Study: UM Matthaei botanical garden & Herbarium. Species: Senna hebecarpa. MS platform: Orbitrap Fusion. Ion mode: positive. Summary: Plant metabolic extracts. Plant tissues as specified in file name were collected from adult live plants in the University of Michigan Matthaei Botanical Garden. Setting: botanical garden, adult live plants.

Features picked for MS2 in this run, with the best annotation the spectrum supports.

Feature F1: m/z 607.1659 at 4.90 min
71.0498 10.3 (C4H7O+); 85.0289 13.3 (C4H5O2+); 329.0652 22.4 (C17H13O7+); 353.0652 8.9 (C19H13O7+); 365.1019 33.2 (C21H17O6+); 383.0744 11.9; 397.0914 12.2 (C21H17O8+); 399.0691 7.4; 409.0916 49.8 (C22H17O8+); 425.0863 28.1 (C22H17O9+); 427.1021 100.0 (C22H19O9+); 443.0969 50.9 (C22H19O10+); 445.1126 56.8 (C22H21O10+); 461.1073 31.4 (C22H21O11+)
Call: Likely formula C28H30O15 ([M+H]+, ion C28H31O15+).

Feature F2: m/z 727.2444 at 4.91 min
71.0498 4.6 (C4H7O+); 85.0290 13.1 (C4H5O2+); 127.0391 2.3; 129.0545 3.2; 257.0807 100.0 (C15H13O4+); 269.0805 2.4; 281.0807 5.9 (C17H13O4+); 299.0909 5.3 (C17H15O5+); 323.0911 3.8; 367.1177 2.5; 419.1335 44.6 (C21H23O9+)
Call: Likely formula C33H42O18 ([M+H]+, ion C33H43O18+).

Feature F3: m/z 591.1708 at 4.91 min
313.0704 10.1 (C17H13O6+); 327.0858 14.7 (C18H15O6+); 337.0701 5.1 (C19H13O6+); 355.0804 8.1 (C19H15O7+); 367.0809 100.0 (C20H15O7+); 385.0917 7.4 (C20H17O8+); 393.0964 57.6 (C22H17O7+); 411.1071 63.5 (C22H19O8+); 427.1024 8.0 (C22H19O9+); 429.1177 44.1 (C22H21O9+); 445.1129 5.5 (C22H21O10+); 529.1340 25.6 (C26H25O12+ (C2H6O2 lost)); 573.1645 8.7; 591.1699 6.8 (precursor)
Call: Composition C28H31O14+; not identified further.

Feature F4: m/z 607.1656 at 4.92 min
85.0289 12.4 (C4H5O2+); 313.0708 12.1 (C17H13O6+); 329.0653 19.2 (C17H13O7+); 343.0801 17.0 (C18H15O7+); 365.1022 38.8 (C21H17O6+); 381.0973 14.2 (C21H17O7+); 383.0705 12.2; 387.0711 13.8 (C19H15O9+); 409.0916 94.5 (C22H17O8+); 425.0858 23.8 (C22H17O9+); 427.1020 97.0 (C22H19O9+); 443.0967 47.6 (C22H19O10+); 445.1125 100.0 (C22H21O10+); 461.1071 30.4 (C22H21O11+)
Call: Likely formula C28H30O15 ([M+H]+, ion C28H31O15+).

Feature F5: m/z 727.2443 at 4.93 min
71.0497 5.1 (C4H7O+); 85.0290 12.9 (C4H5O2+); 127.0391 3.1; 129.0547 3.4; 229.1436 2.0; 257.0807 100.0 (C15H13O4+); 269.0816 3.4; 281.0807 5.4 (C17H13O4+); 299.0915 5.3 (C17H15O5+); 323.0920 4.1 (C19H15O5+); 367.1180 3.5; 419.1334 54.9 (C21H23O9+)
Call: Likely formula C33H42O18 ([M+H]+, ion C33H43O18+).

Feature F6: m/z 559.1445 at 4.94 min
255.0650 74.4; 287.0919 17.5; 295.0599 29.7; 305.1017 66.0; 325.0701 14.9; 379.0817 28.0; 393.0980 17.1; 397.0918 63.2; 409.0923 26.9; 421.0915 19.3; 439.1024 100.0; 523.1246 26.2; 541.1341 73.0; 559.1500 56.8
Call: No annotation.

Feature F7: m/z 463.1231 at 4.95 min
301.0706 34.9 (C16H13O6+); 313.0703 11.0 (C17H13O6+); 329.0653 2.8; 341.0650 3.4; 343.0810 100.0 (C18H15O7+); 381.0969 2.7; 383.0758 13.8 (C20H15O8+ (C2H8O3 lost)); 401.0867 2.6; 409.0917 3.4; 427.1022 16.7 (C22H19O9+ (2 H2O lost)); 445.1125 4.0 (C22H21O10+ (H2O lost)); 463.1248 2.6 (precursor)
Call: Composition C22H23O11+; not identified further.

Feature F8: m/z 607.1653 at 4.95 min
301.0701 8.8 (C16H13O6+); 313.0704 7.2 (C17H13O6+); 343.0808 11.8 (C18H15O7+); 365.1019 9.2 (C21H17O6+); 381.0966 10.8 (C21H17O7+); 387.0703 14.1 (C19H15O9+); 399.0678 7.9; 409.0913 58.3 (C22H17O8+); 425.0861 8.3 (C22H17O9+); 427.1019 37.1 (C22H19O9+); 443.0975 24.3 (C22H19O10+); 445.1126 100.0 (C22H21O10+); 461.1073 22.4 (C22H21O11+); 571.2188 6.8
Call: Likely formula C28H30O15 ([M+H]+, ion C28H31O15+).

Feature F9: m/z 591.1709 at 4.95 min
313.0705 13.5 (C17H13O6+); 327.0859 12.1 (C18H15O6+); 343.0807 21.7 (C18H15O7+); 367.0810 100.0 (C20H15O7+); 381.0969 9.3 (C21H17O7+); 383.0754 45.7 (C20H15O8+); 393.0963 22.1 (C22H17O7+); 411.1070 36.1 (C22H19O8+); 427.1022 79.6 (C22H19O9+); 429.1178 33.9 (C22H21O9+); 445.1128 58.0 (C22H21O10+); 529.1342 28.7 (C26H25O12+ (C2H6O2 lost)); 573.1590 7.6 (C28H29O13+ (H2O lost)); 591.1696 7.9 (precursor)
Call: Likely formula C28H30O14 ([M+H]+, ion C28H31O14+).

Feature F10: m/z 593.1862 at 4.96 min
85.0289 7.6 (C4H5O2+); 313.0702 22.4 (C17H13O6+); 327.0860 16.3 (C18H15O6+); 343.0811 19.7 (C18H15O7+); 351.0861 20.8 (C20H15O6+); 357.0965 26.1 (C19H17O7+); 367.0802 13.2 (C20H15O7+); 369.0967 44.0 (C20H17O7+); 395.1124 43.7 (C22H19O7+); 411.1071 41.0 (C22H19O8+); 413.1228 100.0 (C22H21O8+); 429.1181 9.6 (C22H21O9+); 431.1335 48.9 (C22H23O9+); 447.1281 17.9 (C22H23O10+)
Call: Composition C28H33O14+; not identified further.

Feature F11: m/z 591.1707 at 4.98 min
313.0703 12.0 (C17H13O6+); 327.0860 14.1 (C18H15O6+); 343.0811 21.5 (C18H15O7+); 367.0810 100.0 (C20H15O7+); 381.0963 7.3 (C21H17O7+); 383.0753 32.6 (C20H15O8+); 385.0910 8.3 (C20H17O8+); 393.0965 16.9 (C22H17O7+); 409.0919 6.4 (C22H17O8+); 411.1073 36.6 (C22H19O8+); 427.1022 62.4 (C22H19O9+); 429.1178 33.9 (C22H21O9+); 445.1127 44.1 (C22H21O10+); 529.1343 18.9 (C26H25O12+ (C2H6O2 lost))
Call: Likely formula C28H30O14 ([M+H]+, ion C28H31O14+). Likely class: Flavonoids.

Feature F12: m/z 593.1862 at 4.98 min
313.0705 27.4 (C17H13O6+); 327.0857 21.4 (C18H15O6+); 343.0811 46.9 (C18H15O7+); 351.0858 18.6 (C20H15O6+); 357.0966 24.4 (C19H17O7+); 367.0808 36.8 (C20H15O7+); 369.0974 44.2 (C20H17O7+); 393.0960 17.0; 395.1123 48.9 (C22H19O7+); 411.1075 100.0 (C22H19O8+); 413.1231 97.1 (C22H21O8+); 429.1184 24.0 (C22H21O9+); 431.1335 48.0 (C22H23O9+); 447.1283 46.5 (C22H23O10+)
Call: Composition C28H33O14+; not identified further. Likely class: Flavonoids.

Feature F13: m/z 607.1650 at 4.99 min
329.0653 6.9 (C17H13O7+); 343.0809 5.4 (C18H15O7+); 345.0598 4.8 (C17H13O8+); 359.0756 19.2 (C18H15O8+); 387.0706 6.1; 397.0915 10.1 (C21H17O8+); 399.0706 50.1 (C20H15O9+); 409.0914 10.5; 417.0815 7.2 (C20H17O10+); 425.0864 7.2 (C22H17O9+); 427.1019 6.3; 443.0969 100.0 (C22H19O10+); 445.1125 17.1; 461.1074 78.8 (C22H21O11+)
Call: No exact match. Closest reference: a known compound, CC1OC(c2c(O)cc3oc(-c4ccc(O)cc4)cc(=O)c3c2O)C(OC2OC(C)C(O)C(O)C2O)C(O)C1=O ([M+H]+ 561.1603), shifted by +46.0055 (+CH2O2). So [M+H]+ of C28H30O15. The link is tentative.

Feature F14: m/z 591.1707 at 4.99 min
313.0703 11.2 (C17H13O6+); 327.0860 12.1 (C18H15O6+); 343.0810 25.6 (C18H15O7+); 367.0810 100.0 (C20H15O7+); 381.0966 5.5 (C21H17O7+); 383.0748 32.1 (C20H15O8+); 385.0913 9.1 (C20H17O8+); 393.0967 15.1 (C22H17O7+); 409.0916 4.9 (C22H17O8+); 411.1072 44.2 (C22H19O8+); 427.1021 54.4 (C22H19O9+); 429.1181 35.6 (C22H21O9+); 445.1128 40.3 (C22H21O10+); 529.1341 12.7 (C26H25O12+ (C2H6O2 lost))
Call: Likely formula C28H30O14 ([M+H]+, ion C28H31O14+).

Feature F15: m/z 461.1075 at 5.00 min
329.0654 21.3 (C17H13O7+); 343.0813 7.3 (C18H15O7+); 345.0604 9.6 (C17H13O8+); 357.0601 8.3 (C18H13O8+); 359.0759 38.8 (C18H15O8+); 369.0980 9.3 (C20H17O7+ (C2H4O4 lost)); 371.0759 5.9 (C19H15O8+ (C3H6O3 lost)); 397.0916 18.9 (C21H17O8+ (CH2O2 + H2O lost)); 399.0709 97.8 (C20H15O9+ (C2H6O2 lost)); 415.1013 5.6 (C21H19O9+ (CH2O2 lost)); 417.0810 10.5 (C20H17O10+ (C2H4O lost)); 425.0861 11.5 (C22H17O9+ (2 H2O lost)); 443.0972 100.0 (C22H19O10+ (H2O lost)); 461.1072 22.1 (precursor)
Call: Composition C22H21O11+; not identified further. May be an in-source fragment.

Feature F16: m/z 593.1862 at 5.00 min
313.0706 18.9 (C17H13O6+); 327.0860 18.3 (C18H15O6+); 343.0815 22.6 (C18H15O7+); 351.0856 19.2 (C20H15O6+); 357.0963 26.3 (C19H17O7+); 367.0799 20.4 (C20H15O7+); 369.0961 46.0 (C20H17O7+); 393.0974 10.9; 395.1123 43.6 (C22H19O7+); 411.1073 45.5 (C22H19O8+); 413.1228 100.0 (C22H21O8+); 429.1169 13.0 (C22H21O9+); 431.1332 52.2 (C22H23O9+); 447.1278 23.2 (C22H23O10+)
Call: Composition C28H33O14+; not identified further.

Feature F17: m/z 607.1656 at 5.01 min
85.0289 5.5 (C4H5O2+); 329.0655 9.2 (C17H13O7+); 343.0810 18.6 (C18H15O7+); 359.0757 18.8 (C18H15O8+); 387.0708 19.6; 397.0914 10.3 (C21H17O8+); 399.0705 46.4 (C20H15O9+); 409.0913 16.7; 417.0811 6.0 (C20H17O10+); 425.0862 9.5 (C22H17O9+); 427.1017 13.1; 443.0970 100.0 (C22H19O10+); 445.1126 28.1; 461.1075 82.0 (C22H21O11+)
Call: Level 3: related to the [M+H]+ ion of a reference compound, CC1OC(c2c(O)cc3oc(-c4ccc(O)cc4)cc(=O)c3c2O)C(OC2OC(C)C(O)C(O)C2O)C(O)C1=O, with +CH2O2 (+46.0055 Da). Likely C28H30O15, observed as [M+H]+. The scaffold is a hypothesis.

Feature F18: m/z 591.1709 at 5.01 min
313.0701 9.5 (C17H13O6+); 327.0858 11.6 (C18H15O6+); 343.0810 13.8 (C18H15O7+); 367.0809 100.0 (C20H15O7+); 383.0754 23.6 (C20H15O8+); 385.0913 7.5 (C20H17O8+); 393.0965 10.9 (C22H17O7+); 411.1075 25.6 (C22H19O8+); 427.1022 40.7 (C22H19O9+); 429.1180 29.9 (C22H21O9+); 445.1128 30.9 (C22H21O10+); 529.1339 9.0 (C26H25O12+ (C2H6O2 lost)); 573.1727 5.7; 591.1792 4.9
Call: Likely formula C28H30O14 ([M+H]+, ion C28H31O14+). Likely class: Flavonoids.

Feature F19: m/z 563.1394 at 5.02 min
71.0498 26.3 (C4H7O+); 85.0289 33.6 (C4H5O2+); 129.0547 10.8 (C6H9O3+); 313.0706 15.1 (C17H13O6+); 327.0863 9.0 (C18H15O6+); 343.0812 19.0 (C18H15O7+); 353.0664 5.4 (C19H13O7+); 355.0810 70.6 (C19H15O7+); 371.0757 9.1 (C19H15O8+); 373.0915 100.0 (C19H17O8+); 381.0591 11.1 (C20H13O8+); 383.0733 3.3; 399.0700 21.7 (C20H15O9+); 417.0809 45.2 (C20H17O10+)
Call: Likely formula C26H26O14 ([M+H]+, ion C26H27O14+).

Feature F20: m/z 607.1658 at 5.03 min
85.0289 8.6 (C4H5O2+); 329.0651 13.4 (C17H13O7+); 343.0808 23.1 (C18H15O7+); 357.0596 10.9 (C18H13O8+); 359.0754 16.2 (C18H15O8+); 387.0704 23.8 (C19H15O9+); 397.0917 11.8 (C21H17O8+); 399.0702 40.6 (C20H15O9+); 409.0913 32.9 (C22H17O8+); 425.0863 18.2 (C22H17O9+); 427.1016 22.7 (C22H19O9+); 443.0970 100.0 (C22H19O10+); 445.1125 53.4 (C22H21O10+); 461.1074 76.9 (C22H21O11+)
Call: Likely formula C28H30O15 ([M+H]+, ion C28H31O15+).
